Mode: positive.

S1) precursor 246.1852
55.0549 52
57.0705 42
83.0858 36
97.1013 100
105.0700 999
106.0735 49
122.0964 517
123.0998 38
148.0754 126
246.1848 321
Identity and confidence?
Tentative: FA 8:1 amide of phenethylamine (C16H23NO, [M+H]+). Compound class: N-acyl amide. Elutes at 287 s.
Assigned peaks: 246.1848: C16H24NO+ (precursor); 148.0754: C9H10NO+; 122.0964: C8H12N+; 105.0700: C8H9+; 97.1013: C7H13+

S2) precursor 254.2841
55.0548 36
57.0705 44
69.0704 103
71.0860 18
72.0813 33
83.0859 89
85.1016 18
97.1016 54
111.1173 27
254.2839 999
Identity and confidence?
Neutral formula C17H35N ([M+H]+); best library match 2-methyl-6-undecylpiperidine, SMILES CCCCCCCCCCCC1CCCC(C)N1. The spectrum does not place double bonds or branches. Elutes at 307 s.
Assigned peaks: 254.2839: C17H36N+ (precursor); 111.1173: C8H15+; 97.1016: C7H13+; 85.1016: C6H13+; 83.0859: C6H11+; 71.0860: C5H11+; 69.0704: C5H9+; 57.0705: C4H9+; 55.0548: C4H7+

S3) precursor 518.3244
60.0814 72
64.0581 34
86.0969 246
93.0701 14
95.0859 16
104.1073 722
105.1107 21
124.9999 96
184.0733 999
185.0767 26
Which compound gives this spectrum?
[M+H]+ of LPC 18:3, C26H48NO7P (rule-based lipid annotation). Elutes at 319 s.
Assigned peaks: 184.0733: C5H15NO4P+; 124.9999: C2H6O4P+; 104.1073: C5H14NO+; 86.0969: C5H12N+; 60.0814: C3H10N+

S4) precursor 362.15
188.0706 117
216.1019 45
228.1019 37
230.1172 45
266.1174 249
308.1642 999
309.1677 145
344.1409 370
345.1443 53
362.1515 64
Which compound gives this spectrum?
Level 3: C20H24ClNO3 | [M+H]+ | Chloroaustralasine A or isomer | Cn1c(=O)c2c(c3ccccc31)OC(C)(C)C1CCC(C)(O)C(Cl)C21 Alternative with the same formula: Isochloroaustralasine A (Cn1c2c(c(=O)c3ccccc31)C1C(Cl)C(C)(O)CCC1C(C)(C)O2). Class: Organoheterocyclic compounds / Quinolines and derivatives. Elutes at 327 s.
Assigned peaks: 362.1515: C20H25ClNO3+ (precursor); 344.1409: C20H23ClNO2+; 308.1642: C20H22NO2+; 266.1174: C17H16NO2+; 230.1172: C14H16NO2+; 228.1019: C14H14NO2+; 216.1019: C13H14NO2+; 188.0706: C11H10NO2+

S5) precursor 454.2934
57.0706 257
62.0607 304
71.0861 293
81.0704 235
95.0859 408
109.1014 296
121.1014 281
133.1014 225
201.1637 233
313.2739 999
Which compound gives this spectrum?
Level 3: LPE 16:0 | C21H44NO7P | [M+H]+. Branching and the place of the chain on the backbone are not determined. Elutes at 362 s.
Assigned peaks: 313.2739: C19H37O3+; 201.1637: C15H21+; 133.1014: C10H13+; 109.1014: C8H13+; 95.0859: C7H11+; 81.0704: C6H9+; 71.0861: C5H11+; 62.0607: C2H8NO+; 57.0706: C4H9+

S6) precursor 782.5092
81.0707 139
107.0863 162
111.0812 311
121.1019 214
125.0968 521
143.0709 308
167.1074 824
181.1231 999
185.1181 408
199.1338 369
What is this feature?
Putatively Dinactin (C42H68O12, [M+NH4]+): CCC1CC2CCC(O2)C(C)C(=O)OC(C)CC2CCC(O2)C(C)C(=O)OC(CC)CC2CCC(O2)C(C)C(=O)OC(C)CC2CCC(O2)C(C)C(=O)O1. Elutes at 491 s.
Assigned peaks: 199.1338: C11H19O3+; 185.1181: C10H17O3+; 181.1231: C11H17O2+; 167.1074: C10H15O2+; 143.0709: C7H11O3+; 125.0968: C8H13O+; 111.0812: C7H11O+; 107.0863: C8H11+; 81.0707: C6H9+

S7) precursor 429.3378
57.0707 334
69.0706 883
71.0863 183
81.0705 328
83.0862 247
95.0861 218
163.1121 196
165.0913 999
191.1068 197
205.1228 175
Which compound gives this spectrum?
Formula C28H44O3 ([M+H]+), rings plus double bonds: 7. No structure assigned. Elutes at 494 s.
Assigned peaks: 205.1228: C13H17O2+; 191.1068: C12H15O2+; 165.0913: C10H13O2+; 163.1121: C11H15O+; 95.0861: C7H11+; 83.0862: C6H11+; 81.0705: C6H9+; 71.0863: C5H11+; 69.0706: C5H9+; 57.0707: C4H9+

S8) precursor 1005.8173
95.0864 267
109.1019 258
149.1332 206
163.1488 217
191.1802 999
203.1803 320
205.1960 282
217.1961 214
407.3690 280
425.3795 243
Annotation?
Formula C32H54O4, ion [2M+H]+. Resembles 2alpha-acetoxy-3beta,22alpha-stictandiol (CC(=O)OC1CC2(C)C(CCC3(C)C2CCC2C4(C)CCC(C)(C)C(O)C4CCC23C)C(C)(C)C1O) but not peak for peak; possibly an isomer. Elutes at 510 s.
Assigned peaks: 425.3795: C30H49O+; 407.3690: C30H47+; 217.1961: C16H25+; 205.1960: C15H25+; 203.1803: C15H23+; 191.1802: C14H23+; 163.1488: C12H19+; 149.1332: C11H17+; 109.1019: C8H13+; 95.0864: C7H11+

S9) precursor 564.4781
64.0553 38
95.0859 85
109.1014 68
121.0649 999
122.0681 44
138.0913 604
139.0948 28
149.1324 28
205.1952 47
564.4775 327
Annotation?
[M+H]+ of FA 30:4 amide of tyramine, C38H61NO2; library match, given at the level the spectrum supports. Elutes at 550 s.
Assigned peaks: 564.4775: C38H62NO2+ (precursor); 205.1952: C15H25+; 149.1324: C11H17+; 138.0913: C8H12NO+; 121.0649: C8H9O+; 109.1014: C8H13+; 95.0859: C7H11+

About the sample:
Species: Euphorbiaceae
Instrument: Q-Exactive Plus
Preparation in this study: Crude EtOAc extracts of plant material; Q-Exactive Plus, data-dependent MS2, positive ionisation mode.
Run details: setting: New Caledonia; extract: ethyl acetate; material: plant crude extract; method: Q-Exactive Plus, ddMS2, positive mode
Dataset: New Caledonian Euphorbiaceae part1
Keywords: euphorbiaceae, new-caledonia
